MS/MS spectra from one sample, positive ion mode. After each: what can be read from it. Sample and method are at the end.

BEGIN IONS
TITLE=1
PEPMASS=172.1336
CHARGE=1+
88.0396 3
95.0857 16 C7H11+ (loss of C2H7NO2)
109.1014 4 C8H13+ (loss of CH5NO2)
112.1123 100 C7H14N+ (loss of C2H4O2)
126.1279 18 C8H16N+ (loss of CH2O2)
130.1228 8 C7H16NO+ (loss of C2H2O)
154.1229 13 C9H16NO+ (loss of H2O)
172.1335 54 C9H18NO2+ precursor
END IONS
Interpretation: Composition C9H18NO2+; not identified further. (p = 0.97). Elutes at 104 s.

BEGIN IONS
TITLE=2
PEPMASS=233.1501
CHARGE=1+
83.0858 13 C6H11+ (loss of C4H10N2O4)
85.0399 69 C3H5N2O+ (loss of C7H16O3)
95.0857 17 C7H11+ (loss of C3H10N2O4)
98.0238 17 C4H4NO2+ (loss of C6H17NO2)
109.1014 10 C8H13+ (loss of C2H8N2O4)
115.0503 16 C4H7N2O2+ (loss of C6H14O2)
154.1229 61 C9H16NO+ (loss of CH5NO3)
155.1069 14 C9H15O2+ (loss of CH6N2O2)
172.1335 33 C9H18NO2+ (loss of CH3NO2)
233.1500 100 C10H21N2O4+ precursor
END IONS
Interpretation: Composition C10H21N2O4+; not identified further. (p = 0.99). Elutes at 107 s.

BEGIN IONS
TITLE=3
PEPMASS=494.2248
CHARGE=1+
85.0286 19 C4H5O2+
87.0442 26 C4H7O2+
97.0285 37 C5H5O2+
115.0391 47 C5H7O3+
123.0442 100 C7H7O2+
133.0497 30 C5H9O4+
165.0912 48 C10H13O2+
189.0913 14 C12H13O2+
207.1020 8 C12H15O3+
231.1018 8 C14H15O3+
END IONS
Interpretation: C21H36NO12+; most likely C21H32O12 as [M+NH4]+. No structure assigned. (p = 0.99). Elutes at 138 s.

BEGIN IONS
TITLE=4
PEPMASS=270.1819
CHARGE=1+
114.0664 13 C4H8N3O+ (loss of C9H16O2)
140.0819 4
163.1234 4
168.0770 18 C7H10N3O2+ (loss of C6H14O)
181.1338 4 C10H17N2O+ (loss of C3H7NO2)
206.1655 35 C12H20N3+ (loss of CH2O2 + H2O)
224.1762 12 C12H22N3O+ (loss of CH2O2)
234.1605 30 C13H20N3O+ (loss of 2 H2O)
252.1711 100 C13H22N3O2+ (loss of H2O)
270.1817 97 C13H24N3O3+ precursor
END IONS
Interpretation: C13H24N3O3+; most likely C13H23N3O3 as [M+H]+. No structure assigned. (p = 0.97). Elutes at 145 s.

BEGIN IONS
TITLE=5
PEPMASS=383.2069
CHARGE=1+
227.0901 1 C9H16NaO5+ (loss of C9H16O2)
251.1259 2 C12H20NaO4+ (loss of C6H12O3)
265.1420 1 C13H22NaO4+ (loss of C5H10O3)
267.1209 1 C12H20NaO5+ (loss of C6H12O2)
307.1528 1 C15H24NaO5+ (loss of C3H8O2)
325.1633 4 C15H26NaO6+ (loss of C3H6O)
347.1850 1
365.1575 1
365.1949 14 C18H30NaO6+ (loss of H2O)
383.2062 100 C18H32NaO7+ precursor
END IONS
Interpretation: C18H32NaO7+; most likely C18H32O7 as [M+Na]+. No structure assigned. (p = 0.94). Elutes at 157 s.

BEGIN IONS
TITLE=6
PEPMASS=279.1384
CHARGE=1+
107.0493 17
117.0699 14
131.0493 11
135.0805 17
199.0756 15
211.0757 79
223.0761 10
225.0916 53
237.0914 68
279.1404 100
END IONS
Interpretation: No annotation. Elutes at 165 s.

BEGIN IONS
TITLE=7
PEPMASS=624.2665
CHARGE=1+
87.0442 9 C4H7O2+
91.0541 5 C7H7+
109.0651 18 C7H9O+
133.0285 11 C8H5O2+
137.0600 61 C8H9O2+
165.0549 62 C9H9O3+
167.0711 7 C9H11O3+
197.0810 100 C10H13O4+
319.1183 14 C17H19O6+
331.1190 16 C18H19O6+
END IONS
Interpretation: C30H42NO13+; most likely C30H38O13 as [M+NH4]+. No structure assigned. Likely class: Dibenzylbutane lignans. (p = 0.99). Elutes at 171 s.

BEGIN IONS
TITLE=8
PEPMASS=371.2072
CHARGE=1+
107.0857 25 C8H11+
109.0648 18 C7H9O+
133.1014 100 C10H13+
137.0963 52 C9H13O+
167.0703 19 C9H11O3+
191.1432 37 C13H19O+ (loss of C6H12O6)
209.1540 27 C13H21O2+ (loss of C6H10O5)
277.0862 24
339.1236 24
371.2018 19
END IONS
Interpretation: Composition C19H31O7+; not identified further. (p = 0.97). Elutes at 181 s.

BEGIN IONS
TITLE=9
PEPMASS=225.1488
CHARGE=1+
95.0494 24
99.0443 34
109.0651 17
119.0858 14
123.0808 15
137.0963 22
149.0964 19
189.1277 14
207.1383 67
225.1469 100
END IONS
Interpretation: Unknown. Elutes at 190 s.

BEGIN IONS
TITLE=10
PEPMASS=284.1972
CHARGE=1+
114.0664 67 C4H8N3O+ (loss of C10H18O2)
139.1119 15 C9H15O+ (loss of C5H11N3O2)
150.0663 7 C7H8N3O+ (loss of C7H18O2)
168.0770 6 C7H10N3O2+ (loss of C7H16O)
171.1382 12 C10H19O2+ (loss of C4H7N3O)
206.1655 50 C12H20N3+ (loss of C2H6O3)
234.1605 45 C13H20N3O+ (loss of CH6O2)
252.1710 86 C13H22N3O2+ (loss of CH4O)
266.1866 13 C14H24N3O2+ (loss of H2O)
284.1973 100 C14H26N3O3+ precursor
END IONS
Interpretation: C14H26N3O3+; most likely C14H25N3O3 as [M+H]+. No structure assigned. (p = 0.96). Elutes at 190 s.

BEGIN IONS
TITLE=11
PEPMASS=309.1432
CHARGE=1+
99.0442 5 C5H7O2+
99.0806 10 C6H11O+
107.0857 3
109.0650 4
121.0398 15 C6H5N2O+ (loss of C9H16O4)
123.0805 4
125.0963 3
273.1237 10 C15H17N2O3+ (loss of 2 H2O)
291.1342 100 C15H19N2O4+ (loss of H2O)
309.1435 11 C15H21N2O5+ precursor
END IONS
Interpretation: C15H21N2O5+; most likely C15H20N2O5 as [M+H]+. No structure assigned. (p = 0.92). Elutes at 193 s.

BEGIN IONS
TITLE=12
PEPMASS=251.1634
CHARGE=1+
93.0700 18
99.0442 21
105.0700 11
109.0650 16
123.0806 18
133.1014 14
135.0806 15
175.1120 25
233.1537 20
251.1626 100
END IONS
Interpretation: No annotation. Elutes at 233 s.

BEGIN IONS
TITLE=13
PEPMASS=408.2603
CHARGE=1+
83.0858 73 C6H11+
111.0804 83 C7H11O+
119.0856 50 C9H11+
123.0807 50 C8H11O+
125.0962 100 C8H13O+
189.1125 50 C9H17O4+
203.1275 81 C10H19O4+
227.1285 61
245.1390 49 C12H21O5+ (loss of C7H17NO3)
373.2234 99 C19H33O7+ (loss of H2O + NH3)
END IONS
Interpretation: C19H38NO8+; most likely C19H34O8 as [M+NH4]+. No structure assigned. (p = 0.93). Elutes at 234 s.

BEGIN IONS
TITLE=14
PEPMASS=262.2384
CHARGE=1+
156.1750 23 C10H22N+ (loss of C4H10O3)
170.1906 43 C11H24N+ (loss of C3H8O3)
184.2062 14 C12H26N+ (loss of C2H6O3)
202.1804 100 C11H24NO2+ (loss of C3H8O)
216.1962 85 C12H26NO2+ (loss of C2H6O)
228.2326 5
230.2118 6 C13H28NO2+ (loss of CH4O)
244.1329 3
244.2274 9 C14H30NO2+ (loss of H2O)
262.2389 65 C14H32NO3+ precursor
END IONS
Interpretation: Tentative composition C14H32NO3+. (p = 0.86). Elutes at 235 s.

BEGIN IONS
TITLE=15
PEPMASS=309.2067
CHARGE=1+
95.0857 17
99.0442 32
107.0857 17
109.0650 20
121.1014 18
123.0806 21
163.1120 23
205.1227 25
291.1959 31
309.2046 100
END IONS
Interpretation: No confident match or formula. Elutes at 238 s.

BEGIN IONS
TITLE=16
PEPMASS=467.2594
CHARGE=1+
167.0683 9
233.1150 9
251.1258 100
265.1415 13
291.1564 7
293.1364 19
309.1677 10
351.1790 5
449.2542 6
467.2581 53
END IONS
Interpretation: No confident match or formula. Elutes at 242 s.

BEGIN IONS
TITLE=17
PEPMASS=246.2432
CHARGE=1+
83.0858 13 C6H11+ (loss of C8H21NO2)
85.1013 2 C6H13+ (loss of C8H19NO2)
88.0760 1 C4H10NO+ (loss of C10H22O)
97.1013 16 C7H13+ (loss of C7H19NO2)
111.1170 8 C8H15+ (loss of C6H17NO2)
126.0997 1
144.1386 4 C8H18NO+ (loss of C6H14O)
160.1206 3
228.2326 12 C14H30NO+ (loss of H2O)
246.2432 100 C14H32NO2+ precursor
END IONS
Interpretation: C14H32NO2+; most likely C14H31NO2 as [M+H]+. No structure assigned. (p = 0.76). Elutes at 243 s.

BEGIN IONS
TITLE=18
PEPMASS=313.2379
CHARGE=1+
81.0702 93 C6H9+
93.0700 83 C7H9+
95.0856 90 C7H11+
97.1013 54 C7H13+
107.0857 70 C8H11+
109.1014 82 C8H13+
121.1014 52 C9H13+ (loss of C9H20O4)
125.0963 63 C8H13O+ (loss of C10H20O3)
277.2168 100 C18H29O2+ (loss of 2 H2O)
295.2268 56 C18H31O3+ (loss of H2O)
END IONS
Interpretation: Level 3: related to FA 18:2;O, with +O (+15.9949 Da). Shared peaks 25, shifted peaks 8. Ion C18H33O4+, neutral C18H32O4. Treat the relationship as a lead only. Elutes at 250 s.

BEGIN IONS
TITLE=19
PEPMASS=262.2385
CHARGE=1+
85.0650 15 C5H9O+ (loss of C9H23NO2)
100.1122 36 C6H14N+ (loss of C8H18O3)
146.1177 100 C7H16NO2+ (loss of C7H16O)
183.1747 4 C12H23O+ (loss of C2H9NO2)
214.2170 5 C13H28NO+ (loss of CH4O2)
262.2384 44 C14H32NO3+ precursor
END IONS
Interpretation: Tentative composition C14H32NO3+. (p = 0.74). Elutes at 260 s.

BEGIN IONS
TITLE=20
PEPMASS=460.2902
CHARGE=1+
95.0857 32 C7H11+
99.0443 33 C5H7O2+
107.0856 46 C8H11+
125.0964 50 C8H13O+
135.1173 33 C10H15+
163.1122 57 C11H15O+
217.1439 100 C11H21O4+
227.1285 79 C12H19O4+
283.1557 29 C15H23O5+ (loss of C8H19NO3)
425.2551 40 C23H37O7+ (loss of H2O + NH3)
END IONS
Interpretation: C23H42NO8+; most likely C23H38O8 as [M+NH4]+. No structure assigned. (p = 0.97). Elutes at 272 s.

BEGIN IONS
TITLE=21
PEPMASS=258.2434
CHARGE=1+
81.0702 1 C6H9+ (loss of C9H23NO2)
85.1013 2 C6H13+ (loss of C9H19NO2)
90.0552 12 C3H8NO2+ (loss of C12H24)
197.1902 1 C13H25O+ (loss of C2H7NO)
199.1696 2 C12H23O2+ (loss of C3H9N)
212.2377 22 C14H30N+ (loss of CH2O2)
240.2692 6
258.2435 100 C15H32NO2+ precursor
END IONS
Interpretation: C15H32NO2+; most likely C15H31NO2 as [M+H]+. No structure assigned. Likely class: Carboxylic acids and derivatives. (p = 0.99). Elutes at 294 s.

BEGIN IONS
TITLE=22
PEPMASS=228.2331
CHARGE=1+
81.0703 2 C6H9+ (loss of C8H21NO)
83.0859 28 C6H11+ (loss of C8H19NO)
84.0811 5 C5H10N+ (loss of C9H20O)
85.1014 3 C6H13+ (loss of C8H17NO)
95.0857 3 C7H11+ (loss of C7H19NO)
97.1014 27 C7H13+ (loss of C7H17NO)
109.1014 1 C8H13+ (loss of C6H17NO)
111.1171 9 C8H15+ (loss of C6H15NO)
210.2222 2 C14H28N+ (loss of H2O)
228.2329 100 C14H30NO+ precursor
END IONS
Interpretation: C14H30NO+; most likely C14H29NO as [M+H]+. No structure assigned. (p = 0.93). Elutes at 305 s.
Structure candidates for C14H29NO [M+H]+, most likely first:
  0.19 N-tetradecylidenehydroxylamine, CCCCCCCCCCCCCC=NO
  0.81 not listed

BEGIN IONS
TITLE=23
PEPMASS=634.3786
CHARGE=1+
97.1013 46 C7H13+
125.0963 69 C8H13O+
189.1125 67 C9H17O4+
203.1278 38 C10H19O4+
227.1283 100 C12H19O4+
241.1436 53 C13H21O4+
411.2385 73 C22H35O7+
415.2334 35 C21H35O8+
429.2493 67 C22H37O8+
599.3432 37 C31H51O11+ (loss of H2O + NH3)
END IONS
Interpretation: Composition C31H56NO12+; not identified further. (p = 0.99). Elutes at 324 s.

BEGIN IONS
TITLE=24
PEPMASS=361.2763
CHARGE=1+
81.0702 50 C6H9+
93.0701 61 C7H9+
95.0857 100 C7H11+
107.0857 94 C8H11+
109.1014 62 C8H13+
121.1014 98 C9H13+
125.0963 79 C8H13O+
133.1013 46 C10H13+
149.1328 68 C11H17+
189.1276 47 C13H17O+ (loss of C10H20O2)
END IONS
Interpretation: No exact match. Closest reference: FA 18:3;O2 ([M+H-H2O]+ 293.2111), shifted by +68.0626 (+C5H8). 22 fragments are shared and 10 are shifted. Ion formula C23H37O3+. The formula is firmer than the structure. Elutes at 329 s.

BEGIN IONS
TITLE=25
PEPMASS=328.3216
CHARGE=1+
85.1014 1
114.1279 29 C7H16N+
160.1335 14 C8H18NO2+ (loss of C12H24)
212.2376 4 C14H30N+ (loss of C6H12O2)
214.2534 1 C14H32N+ (loss of C6H10O2)
269.2675 1
328.3217 100 C20H42NO2+ precursor
END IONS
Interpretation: Composition C20H42NO2+; not identified further. (p = 1.00). Elutes at 333 s.

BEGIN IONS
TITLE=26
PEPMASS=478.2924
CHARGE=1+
81.0701 22 C6H9+
95.0856 23 C7H11+
243.1636 18
250.1802 18 C15H24NO2+
287.1897 36
331.2161 28 C20H29NO3+•
337.2743 100 C21H37O3+ (loss of C2H8NO4P)
357.2318 28 C22H31NO3+•
375.2430 21
437.1888 90
END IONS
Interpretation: LPE 18:2, C23H44NO7P, [M+H]+; lysophosphatidylethanolamine by its class-specific fragments. Elutes at 335 s.

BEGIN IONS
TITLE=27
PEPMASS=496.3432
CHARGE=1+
86.0967 20 C5H12N+
104.1072 69 C5H14NO+
125.0000 8 C2H6O4P+
184.0736 100 C5H15NO4P+
313.2739 3 C19H37O3+ (loss of C5H14NO4P)
478.3294 7 C24H49NO6P+ (loss of H2O)
496.3410 15 C24H51NO7P+ precursor
END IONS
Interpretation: C24H50NO7P, seen as [M+H]+: LPC 16:0. Elutes at 350 s.

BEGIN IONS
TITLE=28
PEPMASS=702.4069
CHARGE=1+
81.0701 7 C6H9+
87.0444 19 C4H7O2+
93.0700 6 C7H9+
95.0858 9 C7H11+
109.1013 11 C8H13+
125.0967 12 C8H13O+
189.1123 6 C9H17O4+
227.1283 8 C12H19O4+
605.4250 100 C30H62NaO10+ (loss of H3NO3S)
622.3981 9 C29H61NNaO9S+ (loss of CH4O4)
END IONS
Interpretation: Composition C30H65NNaO13S+; not identified further. This ion alone may not settle the call. (p = 0.97). Elutes at 356 s.

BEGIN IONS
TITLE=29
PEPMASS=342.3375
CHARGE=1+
114.1280 3 C7H16N+
200.2376 16 C13H30N+ (loss of C8H14O2)
212.2377 20 C14H30N+ (loss of C7H14O2)
240.2690 6 C16H34N+ (loss of C5H10O2)
282.3163 62 C19H40N+ (loss of C2H4O2)
342.3376 100 C21H44NO2+ precursor
END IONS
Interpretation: C21H44NO2+; most likely C21H43NO2 as [M+H]+. No structure assigned. Likely class: Fatty Acyls. (p = 0.71). Elutes at 361 s.

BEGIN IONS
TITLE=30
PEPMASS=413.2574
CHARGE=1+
81.0702 11 C6H9+
85.1015 16 C6H13+
89.0599 100 C4H9O2+
95.0856 13 C7H11+
107.0856 8 C8H11+
109.1014 10 C8H13+
133.0862 19 C6H13O3+
151.0968 48 C6H15O4+
241.2725 9
333.3005 13 C19H41O4+ (loss of SO3)
END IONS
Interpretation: Composition C19H41O7S+; not identified further. This ion alone may not settle the call. (p = 0.94). Elutes at 364 s.

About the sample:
Organism listed for the study: Homo sapiens
Acquired on: Q Exactive
Extract: ethanol
Material: surface swab
Setting: house
Data set: Homechem LCMS data
MassIVE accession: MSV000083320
